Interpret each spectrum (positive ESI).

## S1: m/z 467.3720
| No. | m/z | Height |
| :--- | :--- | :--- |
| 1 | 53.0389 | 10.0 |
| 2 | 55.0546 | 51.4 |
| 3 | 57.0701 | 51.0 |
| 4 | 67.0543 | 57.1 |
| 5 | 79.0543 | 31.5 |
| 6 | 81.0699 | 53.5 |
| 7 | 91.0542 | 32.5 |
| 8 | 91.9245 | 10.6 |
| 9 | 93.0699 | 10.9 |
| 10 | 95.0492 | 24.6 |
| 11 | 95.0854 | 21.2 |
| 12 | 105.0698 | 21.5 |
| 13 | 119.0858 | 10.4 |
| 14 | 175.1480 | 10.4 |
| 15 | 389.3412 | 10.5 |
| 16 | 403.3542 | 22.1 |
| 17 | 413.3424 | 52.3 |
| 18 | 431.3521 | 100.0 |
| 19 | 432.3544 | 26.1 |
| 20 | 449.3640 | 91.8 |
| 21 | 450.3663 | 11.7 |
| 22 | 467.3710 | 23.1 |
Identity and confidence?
Best ion formula, uncertain: C28H51O5+. (p = 0.89). Eluted at 878 s.
Annotated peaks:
- 53.0389: C4H5+
- 55.0546: C4H7+
- 57.0701: C4H9+
- 67.0543: C5H7+
- 79.0543: C6H7+
- 81.0699: C6H9+
- 91.0542: C7H7+
- 93.0699: C7H9+
- 95.0492: C6H7O+
- 95.0854: C7H11+
- 105.0698: C8H9+
- 119.0858: C9H11+
- 175.1480: C13H19+
- 389.3412: C26H45O2+ (C2H6O3 lost)
- 413.3424: C28H45O2+ (3 H2O lost)
- 431.3521: C28H47O3+ (2 H2O lost)
- 449.3640: C28H49O4+ (H2O lost)
- 467.3710: precursor

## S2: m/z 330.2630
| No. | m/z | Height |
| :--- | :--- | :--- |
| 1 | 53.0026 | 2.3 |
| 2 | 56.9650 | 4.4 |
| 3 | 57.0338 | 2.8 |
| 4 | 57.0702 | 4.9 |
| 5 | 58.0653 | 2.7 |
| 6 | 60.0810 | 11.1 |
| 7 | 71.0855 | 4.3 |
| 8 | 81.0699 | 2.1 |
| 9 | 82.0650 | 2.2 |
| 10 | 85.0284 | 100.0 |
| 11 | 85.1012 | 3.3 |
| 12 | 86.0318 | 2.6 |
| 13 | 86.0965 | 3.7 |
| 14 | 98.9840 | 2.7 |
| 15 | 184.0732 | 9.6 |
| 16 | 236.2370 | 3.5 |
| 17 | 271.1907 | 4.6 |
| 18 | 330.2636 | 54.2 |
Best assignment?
Lipid: CAR 11:0 (C18H35NO4, [M+H]+). The spectrum gives chain length, not branching or attachment site. Eluted at 626 s.
Annotated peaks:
- 57.0702: C4H9+
- 60.0810: C3H10N+
- 71.0855: C5H11+
- 85.0284: C4H5O2+
- 271.1907: C15H27O4+ (C3H9N lost)
- 330.2636: precursor

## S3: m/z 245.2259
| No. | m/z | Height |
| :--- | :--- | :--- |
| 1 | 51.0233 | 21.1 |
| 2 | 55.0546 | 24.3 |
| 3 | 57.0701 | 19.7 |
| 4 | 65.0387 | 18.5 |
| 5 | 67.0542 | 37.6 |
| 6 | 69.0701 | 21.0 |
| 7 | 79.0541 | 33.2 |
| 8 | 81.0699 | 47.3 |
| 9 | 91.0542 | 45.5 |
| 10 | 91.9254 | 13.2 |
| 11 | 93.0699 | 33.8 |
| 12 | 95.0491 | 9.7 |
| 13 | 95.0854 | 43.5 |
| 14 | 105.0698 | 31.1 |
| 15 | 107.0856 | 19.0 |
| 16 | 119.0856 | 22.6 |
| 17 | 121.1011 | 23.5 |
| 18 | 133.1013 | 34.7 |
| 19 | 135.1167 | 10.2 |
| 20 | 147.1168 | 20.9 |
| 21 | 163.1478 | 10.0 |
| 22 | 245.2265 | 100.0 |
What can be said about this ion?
The ion is C18H29+. (p = 1.00). Eluted at 920 s.
Annotated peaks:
- 51.0233: C4H3+
- 55.0546: C4H7+
- 57.0701: C4H9+
- 65.0387: C5H5+
- 67.0542: C5H7+
- 69.0701: C5H9+
- 79.0541: C6H7+
- 81.0699: C6H9+
- 91.0542: C7H7+
- 93.0699: C7H9+
- 95.0854: C7H11+
- 105.0698: C8H9+
- 107.0856: C8H11+
- 119.0856: C9H11+
- 121.1011: C9H13+
- 133.1013: C10H13+
- 135.1167: C10H15+
- 147.1168: C11H15+ (C7H14 lost)
- 163.1478: C12H19+ (C6H10 lost)
- 245.2265: precursor

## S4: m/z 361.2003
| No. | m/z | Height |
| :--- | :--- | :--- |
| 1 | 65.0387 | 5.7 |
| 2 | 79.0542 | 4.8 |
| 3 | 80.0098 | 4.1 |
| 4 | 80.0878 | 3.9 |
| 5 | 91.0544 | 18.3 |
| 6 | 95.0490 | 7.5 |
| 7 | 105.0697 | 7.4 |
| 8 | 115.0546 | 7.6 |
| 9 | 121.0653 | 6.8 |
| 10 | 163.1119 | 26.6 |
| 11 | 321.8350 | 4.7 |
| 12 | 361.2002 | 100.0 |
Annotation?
The ion is C21H29O5+. (p = 1.00). Eluted at 481 s.
Annotated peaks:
- 65.0387: C5H5+
- 79.0542: C6H7+
- 91.0544: C7H7+
- 95.0490: C6H7O+
- 105.0697: C8H9+
- 115.0546: C9H7+
- 121.0653: C8H9O+
- 163.1119: C11H15O+
- 361.2002: precursor

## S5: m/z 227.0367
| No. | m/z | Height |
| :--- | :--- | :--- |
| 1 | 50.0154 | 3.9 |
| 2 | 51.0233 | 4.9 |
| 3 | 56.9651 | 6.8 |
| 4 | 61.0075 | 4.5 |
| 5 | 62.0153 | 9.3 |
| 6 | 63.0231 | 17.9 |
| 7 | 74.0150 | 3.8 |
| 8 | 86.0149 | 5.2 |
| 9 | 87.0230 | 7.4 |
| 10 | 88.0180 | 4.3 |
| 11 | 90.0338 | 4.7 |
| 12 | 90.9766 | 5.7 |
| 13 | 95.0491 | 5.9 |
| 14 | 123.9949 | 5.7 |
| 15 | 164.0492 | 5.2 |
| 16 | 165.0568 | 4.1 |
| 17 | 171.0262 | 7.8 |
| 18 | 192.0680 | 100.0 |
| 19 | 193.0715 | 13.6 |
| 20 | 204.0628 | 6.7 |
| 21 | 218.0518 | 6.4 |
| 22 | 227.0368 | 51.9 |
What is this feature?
The ion is best explained as C13H8ClN2+. Eluted at 405 s.
Annotated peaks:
- 51.0233: C4H3+
- 63.0231: C5H3+
- 90.0338: C6H4N+
- 123.9949: C6H3ClN+
- 192.0680: C13H8N2+•
- 227.0368: precursor

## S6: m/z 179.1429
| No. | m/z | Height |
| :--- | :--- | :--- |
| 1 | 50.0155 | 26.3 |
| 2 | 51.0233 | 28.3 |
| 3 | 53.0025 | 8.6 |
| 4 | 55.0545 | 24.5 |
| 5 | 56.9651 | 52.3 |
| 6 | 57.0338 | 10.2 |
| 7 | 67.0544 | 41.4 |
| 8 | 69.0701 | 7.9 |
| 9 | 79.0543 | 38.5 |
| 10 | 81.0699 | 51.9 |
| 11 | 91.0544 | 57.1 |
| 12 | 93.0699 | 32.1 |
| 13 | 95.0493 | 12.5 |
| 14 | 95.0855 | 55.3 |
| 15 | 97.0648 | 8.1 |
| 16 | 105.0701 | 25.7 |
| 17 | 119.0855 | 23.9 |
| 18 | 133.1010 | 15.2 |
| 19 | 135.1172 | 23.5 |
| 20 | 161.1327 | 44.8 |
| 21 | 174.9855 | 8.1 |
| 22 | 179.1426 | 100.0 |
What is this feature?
The ion is C12H19O+. (p = 1.00). Eluted at 570 s.
Annotated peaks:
- 50.0155: C4H2+•
- 51.0233: C4H3+
- 53.0025: C3HO+
- 55.0545: C4H7+
- 57.0338: C3H5O+
- 67.0544: C5H7+
- 69.0701: C5H9+
- 79.0543: C6H7+
- 81.0699: C6H9+ (C6H10O lost)
- 91.0544: C7H7+ (C5H12O lost)
- 93.0699: C7H9+ (C5H10O lost)
- 95.0493: C6H7O+ (C6H12 lost)
- 95.0855: C7H11+ (C5H8O lost)
- 97.0648: C6H9O+ (C6H10 lost)
- 105.0701: C8H9+ (C4H10O lost)
- 119.0855: C9H11+ (C3H8O lost)
- 133.1010: C10H13+ (C2H6O lost)
- 135.1172: C10H15+ (C2H4O lost)
- 161.1327: C12H17+ (H2O lost)
- 179.1426: precursor

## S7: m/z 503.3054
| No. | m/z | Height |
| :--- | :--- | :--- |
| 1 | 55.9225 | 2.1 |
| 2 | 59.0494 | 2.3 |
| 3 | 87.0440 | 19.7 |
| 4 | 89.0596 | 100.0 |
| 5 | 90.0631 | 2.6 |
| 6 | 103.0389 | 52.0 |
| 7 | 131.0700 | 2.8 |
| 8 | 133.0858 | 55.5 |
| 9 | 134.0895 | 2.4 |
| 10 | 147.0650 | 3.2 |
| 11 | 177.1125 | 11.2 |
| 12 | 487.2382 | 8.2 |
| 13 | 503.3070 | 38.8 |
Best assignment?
C22H46O12, [M+H]+: undecaethylene glycol or an isomer (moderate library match). OCCOCCOCCOCCOCCOCCOCCOCCOCCOCCOCCO. (Organic oxygen compounds > Organooxygen compounds). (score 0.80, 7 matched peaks). Eluted at 345 s.
Annotated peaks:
- 87.0440: C4H7O2+
- 89.0596: C4H9O2+
- 131.0700: C6H11O3+
- 133.0858: C6H13O3+
- 177.1125: C8H17O4+
- 503.3070: precursor

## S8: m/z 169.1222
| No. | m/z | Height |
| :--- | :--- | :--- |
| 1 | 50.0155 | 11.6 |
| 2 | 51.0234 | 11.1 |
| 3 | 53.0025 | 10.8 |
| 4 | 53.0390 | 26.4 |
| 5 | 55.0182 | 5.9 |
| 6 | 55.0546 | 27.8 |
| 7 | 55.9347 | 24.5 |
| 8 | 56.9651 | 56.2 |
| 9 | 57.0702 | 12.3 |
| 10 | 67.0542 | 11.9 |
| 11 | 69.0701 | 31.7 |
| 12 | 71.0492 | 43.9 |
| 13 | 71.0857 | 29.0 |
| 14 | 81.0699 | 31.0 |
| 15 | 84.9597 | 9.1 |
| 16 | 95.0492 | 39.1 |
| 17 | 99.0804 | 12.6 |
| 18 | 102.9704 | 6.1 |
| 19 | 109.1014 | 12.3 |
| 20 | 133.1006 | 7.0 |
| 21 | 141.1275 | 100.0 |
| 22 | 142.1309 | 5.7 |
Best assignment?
The ion is C10H17O2+. (p = 1.00). Eluted at 420 s.
Annotated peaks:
- 50.0155: C4H2+•
- 51.0234: C4H3+
- 53.0025: C3HO+
- 53.0390: C4H5+
- 55.0182: C3H3O+
- 55.0546: C4H7+
- 57.0702: C4H9+
- 67.0542: C5H7+
- 69.0701: C5H9+
- 71.0492: C4H7O+ (C6H10O lost)
- 71.0857: C5H11+ (C5H6O2 lost)
- 81.0699: C6H9+ (C4H8O2 lost)
- 95.0492: C6H7O+ (C4H10O lost)
- 99.0804: C6H11O+ (C4H6O lost)
- 109.1014: C8H13+ (C2H4O2 lost)
- 133.1006: C10H13+ (2 H2O lost)
- 141.1275: C9H17O+ (CO lost)

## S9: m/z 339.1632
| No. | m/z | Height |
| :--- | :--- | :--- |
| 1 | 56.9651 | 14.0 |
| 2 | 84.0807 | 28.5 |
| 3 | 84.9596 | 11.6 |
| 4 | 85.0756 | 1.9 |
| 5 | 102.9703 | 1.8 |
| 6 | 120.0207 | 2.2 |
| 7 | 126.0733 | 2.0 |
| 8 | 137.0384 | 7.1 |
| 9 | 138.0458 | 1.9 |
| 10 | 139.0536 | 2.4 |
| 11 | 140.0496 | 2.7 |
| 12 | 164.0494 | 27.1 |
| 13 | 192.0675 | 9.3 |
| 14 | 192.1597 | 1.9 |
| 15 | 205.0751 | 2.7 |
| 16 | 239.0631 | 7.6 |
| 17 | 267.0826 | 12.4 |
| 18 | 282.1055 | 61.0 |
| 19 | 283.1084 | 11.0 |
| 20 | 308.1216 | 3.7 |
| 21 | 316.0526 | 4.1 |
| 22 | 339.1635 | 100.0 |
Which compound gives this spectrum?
C19H23N4S+; most likely C19H22N4S as [M+H]+. No structure assigned. Class: Benzodiazepines. (p = 0.99). Eluted at 392 s.
Annotated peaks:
- 84.0807: C5H10N+
- 140.0496: C10H6N+
- 192.0675: C13H8N2+•
- 205.0751: C14H9N2+
- 239.0631: C14H11N2S+
- 267.0826: C15H13N3S+•
- 282.1055: C16H16N3S+ (C3H7N lost)
- 308.1216: C18H18N3S+ (CH5N lost)
- 339.1635: precursor
Structure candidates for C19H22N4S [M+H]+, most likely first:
- CSc1ccc2c(c1)N=C(N1CCN(C)CC1)c1ccccc1N2, p=0.09
- CSc1ccc2c(c1)C(N1CCN(C)CC1)=Nc1ccccc1N2 (in silico), p=0.08
- not listed, p=0.83

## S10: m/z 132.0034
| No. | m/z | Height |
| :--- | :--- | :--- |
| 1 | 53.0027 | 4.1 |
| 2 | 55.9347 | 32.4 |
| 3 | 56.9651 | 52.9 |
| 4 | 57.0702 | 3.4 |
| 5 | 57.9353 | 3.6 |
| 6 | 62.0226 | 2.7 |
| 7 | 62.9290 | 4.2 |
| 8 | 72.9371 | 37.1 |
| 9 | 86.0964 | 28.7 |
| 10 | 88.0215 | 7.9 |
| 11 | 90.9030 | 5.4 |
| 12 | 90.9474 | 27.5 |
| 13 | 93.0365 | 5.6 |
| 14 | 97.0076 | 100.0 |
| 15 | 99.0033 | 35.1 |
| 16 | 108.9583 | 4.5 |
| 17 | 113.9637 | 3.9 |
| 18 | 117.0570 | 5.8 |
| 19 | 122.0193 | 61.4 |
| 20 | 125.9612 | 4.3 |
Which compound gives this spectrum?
Not annotated. Eluted at 407 s.

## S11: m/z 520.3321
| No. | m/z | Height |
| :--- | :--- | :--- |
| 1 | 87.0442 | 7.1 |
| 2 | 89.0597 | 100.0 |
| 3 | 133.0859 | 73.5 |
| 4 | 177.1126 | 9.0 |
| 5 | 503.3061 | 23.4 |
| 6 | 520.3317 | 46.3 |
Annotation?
Neutral formula C22H46O12 ([M+NH4]+); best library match undecaethylene glycol, SMILES OCCOCCOCCOCCOCCOCCOCCOCCOCCOCCOCCO. Belongs to Organic oxygen compounds / Organooxygen compounds. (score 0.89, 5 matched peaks). Eluted at 346 s.
Annotated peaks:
- 87.0442: C4H7O2+
- 89.0597: C4H9O2+ (piece *CCOCCO)
- 133.0859: C6H13O3+ (piece *CCOCCOCCO)
- 177.1126: C8H17O4+ (piece *CCOCCOCCOCCO)
- 503.3061: C22H47O12+ (NH3 lost)
- 520.3317: precursor

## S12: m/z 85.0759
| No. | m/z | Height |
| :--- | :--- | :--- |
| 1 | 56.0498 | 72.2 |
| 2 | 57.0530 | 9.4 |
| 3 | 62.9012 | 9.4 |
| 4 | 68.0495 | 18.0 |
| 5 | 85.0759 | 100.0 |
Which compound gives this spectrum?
C4H9N2+; most likely C4H8N2 as [M+H]+. No structure assigned. (p = 0.91). Eluted at 928 s.
Annotated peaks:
- 56.0498: C3H6N+ (CH3N lost)
- 68.0495: C4H6N+ (NH3 lost)
- 85.0759: precursor

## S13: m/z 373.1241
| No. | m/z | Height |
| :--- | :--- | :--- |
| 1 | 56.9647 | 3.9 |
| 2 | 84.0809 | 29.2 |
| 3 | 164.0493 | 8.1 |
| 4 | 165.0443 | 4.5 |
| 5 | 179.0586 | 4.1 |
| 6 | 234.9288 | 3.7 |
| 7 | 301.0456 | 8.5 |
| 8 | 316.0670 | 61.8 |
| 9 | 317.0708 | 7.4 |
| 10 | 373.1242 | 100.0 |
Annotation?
C19H22ClN4S+; most likely C19H21ClN4S as [M+H]+. No structure assigned. Class: Diazinanes. (p = 0.97). Eluted at 538 s.
Annotated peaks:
- 84.0809: C5H10N+
- 316.0670: C16H15ClN3S+ (C3H7N lost)
- 373.1242: precursor

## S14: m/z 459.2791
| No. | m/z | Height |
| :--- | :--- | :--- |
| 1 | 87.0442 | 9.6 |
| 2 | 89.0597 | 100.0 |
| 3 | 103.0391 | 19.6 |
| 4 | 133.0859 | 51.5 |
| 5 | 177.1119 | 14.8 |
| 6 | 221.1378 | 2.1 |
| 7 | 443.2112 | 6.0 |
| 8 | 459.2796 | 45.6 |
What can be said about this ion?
The ion is C20H43O11+. Class: Organooxygen compounds. (p = 0.99). Eluted at 334 s.
Annotated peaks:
- 87.0442: C4H7O2+
- 89.0597: C4H9O2+
- 103.0391: C4H7O3+
- 133.0859: C6H13O3+
- 177.1119: C8H17O4+
- 459.2796: precursor

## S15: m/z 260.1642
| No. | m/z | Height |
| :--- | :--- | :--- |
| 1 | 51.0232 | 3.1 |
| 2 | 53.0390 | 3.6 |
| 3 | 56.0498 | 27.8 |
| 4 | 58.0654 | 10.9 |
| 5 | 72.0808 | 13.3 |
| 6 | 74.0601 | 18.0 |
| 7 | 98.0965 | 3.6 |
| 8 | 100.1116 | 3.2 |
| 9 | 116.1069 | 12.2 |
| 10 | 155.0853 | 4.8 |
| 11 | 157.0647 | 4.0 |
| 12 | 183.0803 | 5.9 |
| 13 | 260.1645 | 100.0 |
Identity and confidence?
C16H22NO2+; most likely C16H21NO2 as [M+H]+. No structure assigned. Class: Naphthalenes. (p = 0.97). Eluted at 465 s.
Annotated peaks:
- 51.0232: C4H3+
- 53.0390: C4H5+
- 56.0498: C3H6N+
- 58.0654: C3H8N+
- 72.0808: C4H10N+
- 74.0601: C3H8NO+
- 98.0965: C6H12N+
- 100.1116: C6H14N+
- 116.1069: C6H14NO+
- 155.0853: C12H11+
- 157.0647: C11H9O+
- 183.0803: C13H11O+ (C3H11NO lost)
- 260.1645: precursor

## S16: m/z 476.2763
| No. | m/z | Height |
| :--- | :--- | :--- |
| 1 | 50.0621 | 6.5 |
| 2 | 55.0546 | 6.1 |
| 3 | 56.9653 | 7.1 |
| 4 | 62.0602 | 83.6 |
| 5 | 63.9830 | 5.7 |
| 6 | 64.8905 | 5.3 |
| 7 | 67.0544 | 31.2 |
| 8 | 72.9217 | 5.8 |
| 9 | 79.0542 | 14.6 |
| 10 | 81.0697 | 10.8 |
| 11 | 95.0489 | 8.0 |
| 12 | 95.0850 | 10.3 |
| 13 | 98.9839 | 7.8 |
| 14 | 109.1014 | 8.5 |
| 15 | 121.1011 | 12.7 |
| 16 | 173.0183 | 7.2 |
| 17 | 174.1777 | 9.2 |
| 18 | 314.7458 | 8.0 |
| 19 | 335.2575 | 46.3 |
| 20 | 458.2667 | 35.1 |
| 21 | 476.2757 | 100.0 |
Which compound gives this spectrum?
lysophosphatidylethanolamine; LPE 18:3; C23H42NO7P; [M+H]+. The chain is known only by its carbons and double bonds. Eluted at 684 s.
Annotated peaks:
- 55.0546: C4H7+
- 62.0602: C2H8NO+
- 67.0544: C5H7+
- 79.0542: C6H7+
- 81.0697: C6H9+
- 95.0489: C6H7O+
- 95.0850: C7H11+
- 98.9839: H4O4P+
- 109.1014: C8H13+
- 121.1011: C9H13+
- 335.2575: C21H35O3+
- 458.2667: C23H41NO6P+ (H2O lost)
- 476.2757: precursor

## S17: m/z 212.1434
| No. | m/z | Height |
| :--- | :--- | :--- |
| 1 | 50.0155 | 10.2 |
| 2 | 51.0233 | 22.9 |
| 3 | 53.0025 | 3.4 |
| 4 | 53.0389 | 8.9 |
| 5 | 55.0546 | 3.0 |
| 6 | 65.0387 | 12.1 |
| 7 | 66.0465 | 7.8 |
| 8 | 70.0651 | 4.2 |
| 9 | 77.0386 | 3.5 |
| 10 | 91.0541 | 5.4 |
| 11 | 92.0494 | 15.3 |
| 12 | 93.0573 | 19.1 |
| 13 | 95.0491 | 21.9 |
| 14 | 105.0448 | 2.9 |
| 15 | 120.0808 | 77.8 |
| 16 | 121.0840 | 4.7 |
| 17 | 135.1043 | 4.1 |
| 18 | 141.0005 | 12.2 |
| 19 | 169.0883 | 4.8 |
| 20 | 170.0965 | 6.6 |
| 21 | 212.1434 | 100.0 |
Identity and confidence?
The ion is C15H18N+. Class: Benzene and substituted derivatives. (p = 0.99). Eluted at 799 s.
Annotated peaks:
- 50.0155: C4H2+•
- 51.0233: C4H3+
- 53.0389: C4H5+
- 65.0387: C5H5+
- 70.0651: C4H8N+
- 77.0386: C6H5+
- 91.0541: C7H7+
- 92.0494: C6H6N+
- 93.0573: C6H7N+•
- 120.0808: C8H10N+ (C7H8 lost)
- 170.0965: C12H12N+ (C3H6 lost)
- 212.1434: precursor

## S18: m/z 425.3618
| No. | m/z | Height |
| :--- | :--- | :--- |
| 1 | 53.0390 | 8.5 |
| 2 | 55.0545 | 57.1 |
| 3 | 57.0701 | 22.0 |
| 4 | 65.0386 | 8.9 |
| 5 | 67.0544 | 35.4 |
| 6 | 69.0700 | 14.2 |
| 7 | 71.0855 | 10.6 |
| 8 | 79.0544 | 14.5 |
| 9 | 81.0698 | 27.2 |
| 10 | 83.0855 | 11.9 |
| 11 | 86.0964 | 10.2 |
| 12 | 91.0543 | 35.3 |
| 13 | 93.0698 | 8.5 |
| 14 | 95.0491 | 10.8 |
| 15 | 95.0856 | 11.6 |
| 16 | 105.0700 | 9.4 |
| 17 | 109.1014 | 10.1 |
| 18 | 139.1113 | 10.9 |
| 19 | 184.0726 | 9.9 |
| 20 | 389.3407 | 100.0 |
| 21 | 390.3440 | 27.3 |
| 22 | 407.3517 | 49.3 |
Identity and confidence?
Level 4: C26H48O4 | [M+H]+. Eluted at 871 s.
Annotated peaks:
- 53.0390: C4H5+
- 55.0545: C4H7+
- 57.0701: C4H9+
- 65.0386: C5H5+
- 67.0544: C5H7+
- 69.0700: C5H9+
- 71.0855: C5H11+
- 79.0544: C6H7+
- 81.0698: C6H9+
- 83.0855: C6H11+
- 91.0543: C7H7+
- 93.0698: C7H9+
- 95.0491: C6H7O+
- 95.0856: C7H11+
- 105.0700: C8H9+
- 109.1014: C8H13+
- 139.1113: C9H15O+
- 389.3407: C26H45O2+ (2 H2O lost)
- 407.3517: C26H47O3+ (H2O lost)

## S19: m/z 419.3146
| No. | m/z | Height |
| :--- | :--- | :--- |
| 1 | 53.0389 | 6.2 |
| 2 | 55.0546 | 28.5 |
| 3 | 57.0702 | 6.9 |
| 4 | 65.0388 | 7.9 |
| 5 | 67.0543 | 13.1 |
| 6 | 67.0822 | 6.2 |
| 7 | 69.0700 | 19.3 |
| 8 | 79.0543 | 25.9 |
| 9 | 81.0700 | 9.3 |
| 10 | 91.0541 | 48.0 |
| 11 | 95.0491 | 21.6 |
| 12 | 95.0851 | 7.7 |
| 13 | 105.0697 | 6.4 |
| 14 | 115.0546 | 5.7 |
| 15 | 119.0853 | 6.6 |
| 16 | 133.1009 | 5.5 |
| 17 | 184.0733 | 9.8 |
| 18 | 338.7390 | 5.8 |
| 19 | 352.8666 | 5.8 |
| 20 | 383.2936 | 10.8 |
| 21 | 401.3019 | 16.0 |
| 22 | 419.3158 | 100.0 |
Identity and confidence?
The ion is C26H43O4+. (p = 0.99). Eluted at 867 s.
Annotated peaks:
- 53.0389: C4H5+
- 55.0546: C4H7+
- 57.0702: C4H9+
- 65.0388: C5H5+
- 67.0543: C5H7+
- 69.0700: C5H9+
- 79.0543: C6H7+
- 81.0700: C6H9+
- 91.0541: C7H7+
- 95.0491: C6H7O+
- 95.0851: C7H11+
- 105.0697: C8H9+
- 115.0546: C9H7+
- 119.0853: C9H11+
- 133.1009: C10H13+
- 184.0733: C9H12O4+•
- 383.2936: C26H39O2+ (2 H2O lost)
- 419.3158: precursor

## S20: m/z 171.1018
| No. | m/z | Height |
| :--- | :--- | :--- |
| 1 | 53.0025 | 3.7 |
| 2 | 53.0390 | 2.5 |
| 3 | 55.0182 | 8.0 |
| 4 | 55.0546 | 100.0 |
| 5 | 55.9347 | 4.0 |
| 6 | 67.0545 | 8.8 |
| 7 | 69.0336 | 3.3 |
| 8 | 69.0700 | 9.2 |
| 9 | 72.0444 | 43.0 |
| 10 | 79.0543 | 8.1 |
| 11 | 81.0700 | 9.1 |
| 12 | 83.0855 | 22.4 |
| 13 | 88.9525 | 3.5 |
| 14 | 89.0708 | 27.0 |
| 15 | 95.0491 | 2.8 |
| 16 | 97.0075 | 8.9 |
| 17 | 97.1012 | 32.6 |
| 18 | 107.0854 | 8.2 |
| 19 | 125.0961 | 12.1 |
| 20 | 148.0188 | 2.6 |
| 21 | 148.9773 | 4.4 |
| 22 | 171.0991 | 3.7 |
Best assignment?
The ion is C9H15O3+. (p = 1.00). Eluted at 416 s.
Annotated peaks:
- 55.0182: C3H3O+
- 55.0546: C4H7+
- 67.0545: C5H7+
- 69.0700: C5H9+
- 79.0543: C6H7+ (C3H8O3 lost)
- 81.0700: C6H9+ (C3H6O3 lost)
- 83.0855: C6H11+ (C3H4O3 lost)
- 97.1012: C7H13+ (C2H2O3 lost)
- 107.0854: C8H11+ (CH2O2 + H2O lost)
- 125.0961: C8H13O+ (CH2O2 lost)

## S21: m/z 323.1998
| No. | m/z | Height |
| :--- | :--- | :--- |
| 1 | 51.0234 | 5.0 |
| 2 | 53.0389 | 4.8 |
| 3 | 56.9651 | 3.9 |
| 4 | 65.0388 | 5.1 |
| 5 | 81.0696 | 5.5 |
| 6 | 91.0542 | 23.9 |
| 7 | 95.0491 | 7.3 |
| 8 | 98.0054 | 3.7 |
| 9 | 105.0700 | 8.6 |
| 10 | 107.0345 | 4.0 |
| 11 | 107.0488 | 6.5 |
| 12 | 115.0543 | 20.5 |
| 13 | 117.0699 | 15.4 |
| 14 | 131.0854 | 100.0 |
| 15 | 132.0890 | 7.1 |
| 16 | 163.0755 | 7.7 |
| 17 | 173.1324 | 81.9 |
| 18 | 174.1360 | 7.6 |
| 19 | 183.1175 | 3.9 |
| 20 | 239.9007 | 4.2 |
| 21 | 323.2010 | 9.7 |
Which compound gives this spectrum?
The ion is C22H27O2+. (p = 0.99). Eluted at 693 s.
Annotated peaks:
- 51.0234: C4H3+
- 53.0389: C4H5+
- 65.0388: C5H5+
- 81.0696: C6H9+
- 91.0542: C7H7+
- 95.0491: C6H7O+
- 105.0700: C8H9+
- 107.0488: C7H7O+
- 115.0543: C9H7+
- 117.0699: C9H9+
- 131.0854: C10H11+
- 163.0755: C10H11O2+
- 173.1324: C13H17+
- 323.2010: precursor

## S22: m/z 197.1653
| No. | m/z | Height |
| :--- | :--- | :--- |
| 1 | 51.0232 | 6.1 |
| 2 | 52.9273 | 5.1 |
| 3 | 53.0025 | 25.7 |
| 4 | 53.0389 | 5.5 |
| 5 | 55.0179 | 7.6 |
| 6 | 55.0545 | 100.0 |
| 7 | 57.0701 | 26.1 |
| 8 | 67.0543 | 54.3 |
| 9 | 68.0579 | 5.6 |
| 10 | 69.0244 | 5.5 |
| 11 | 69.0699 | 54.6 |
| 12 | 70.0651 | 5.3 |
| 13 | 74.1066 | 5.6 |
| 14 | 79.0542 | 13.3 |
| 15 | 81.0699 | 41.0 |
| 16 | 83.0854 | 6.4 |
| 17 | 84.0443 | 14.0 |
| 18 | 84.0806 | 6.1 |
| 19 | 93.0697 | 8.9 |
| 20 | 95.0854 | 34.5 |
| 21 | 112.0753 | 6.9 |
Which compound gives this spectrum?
Best ion formula, uncertain: C11H21N2O+. (p = 0.88). Eluted at 622 s.
Annotated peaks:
- 51.0232: C4H3+
- 53.0025: C3HO+
- 53.0389: C4H5+
- 55.0179: C3H3O+
- 55.0545: C4H7+
- 57.0701: C4H9+
- 67.0543: C5H7+
- 69.0699: C5H9+
- 70.0651: C4H8N+
- 79.0542: C6H7+
- 81.0699: C6H9+
- 83.0854: C6H11+
- 84.0443: C4H6NO+
- 84.0806: C5H10N+
- 93.0697: C7H9+
- 95.0854: C7H11+
- 112.0753: C6H10NO+ (C5H11N lost)

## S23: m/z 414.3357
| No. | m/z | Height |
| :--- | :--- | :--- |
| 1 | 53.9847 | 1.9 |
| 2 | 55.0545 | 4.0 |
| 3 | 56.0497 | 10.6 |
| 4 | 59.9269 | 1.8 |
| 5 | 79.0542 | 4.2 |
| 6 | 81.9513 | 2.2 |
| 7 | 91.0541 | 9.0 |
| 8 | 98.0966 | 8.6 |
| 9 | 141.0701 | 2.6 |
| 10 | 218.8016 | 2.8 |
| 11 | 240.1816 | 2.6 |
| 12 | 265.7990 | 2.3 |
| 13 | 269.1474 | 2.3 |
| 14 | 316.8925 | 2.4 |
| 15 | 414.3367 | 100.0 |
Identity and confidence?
The ion is C27H44NO2+. (p = 0.94). Eluted at 529 s.
Annotated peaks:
- 55.0545: C4H7+
- 56.0497: C3H6N+
- 79.0542: C6H7+
- 91.0541: C7H7+
- 98.0966: C6H12N+
- 141.0701: C11H9+
- 414.3367: precursor
Structure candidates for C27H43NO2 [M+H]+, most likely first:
- Ebeiedinone, CC1CCC2C(C)C3CCC4C(CC5C4CC(=O)C4CC(O)CCC45C)C3CN2C1, p=0.29
- not listed, p=0.71

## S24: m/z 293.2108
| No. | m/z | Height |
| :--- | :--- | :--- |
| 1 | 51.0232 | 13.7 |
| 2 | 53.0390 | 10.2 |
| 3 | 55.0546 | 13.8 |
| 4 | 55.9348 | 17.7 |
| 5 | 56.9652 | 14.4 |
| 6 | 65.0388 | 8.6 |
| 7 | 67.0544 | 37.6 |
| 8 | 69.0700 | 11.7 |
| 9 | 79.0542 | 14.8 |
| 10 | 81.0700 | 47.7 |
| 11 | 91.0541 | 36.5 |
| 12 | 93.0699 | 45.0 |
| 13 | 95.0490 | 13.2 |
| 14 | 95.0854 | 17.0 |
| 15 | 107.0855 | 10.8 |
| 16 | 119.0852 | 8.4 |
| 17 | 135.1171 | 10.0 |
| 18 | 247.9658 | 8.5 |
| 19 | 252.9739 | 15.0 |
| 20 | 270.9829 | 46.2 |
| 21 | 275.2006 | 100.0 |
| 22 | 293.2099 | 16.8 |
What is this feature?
The ion is C18H29O3+. (p = 1.00). Eluted at 704 s.
Annotated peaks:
- 51.0232: C4H3+
- 53.0390: C4H5+
- 55.0546: C4H7+
- 65.0388: C5H5+
- 67.0544: C5H7+
- 69.0700: C5H9+
- 79.0542: C6H7+
- 81.0700: C6H9+
- 91.0541: C7H7+
- 93.0699: C7H9+
- 95.0490: C6H7O+
- 95.0854: C7H11+
- 107.0855: C8H11+
- 119.0852: C9H11+
- 135.1171: C10H15+
- 275.2006: C18H27O2+ (H2O lost)
- 293.2099: precursor
Structure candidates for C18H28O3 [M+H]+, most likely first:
- FA 18:4+1O, CCC=CCC1C(=O)C=CC1CCCCCCCC(=O)O, p=0.10
- 10-OPDA, CCC=CCC1C=CC(=O)C1CCCCCCCC(=O)O, p=0.03
- not listed, p=0.87

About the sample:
Organism: Homo sapiens
Mass spectrometer: Q Exactive
Study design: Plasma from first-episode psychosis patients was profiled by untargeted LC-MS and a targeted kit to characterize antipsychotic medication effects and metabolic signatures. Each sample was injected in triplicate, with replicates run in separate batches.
Material: plasma
Clinical group: first episode psychosis
Dataset: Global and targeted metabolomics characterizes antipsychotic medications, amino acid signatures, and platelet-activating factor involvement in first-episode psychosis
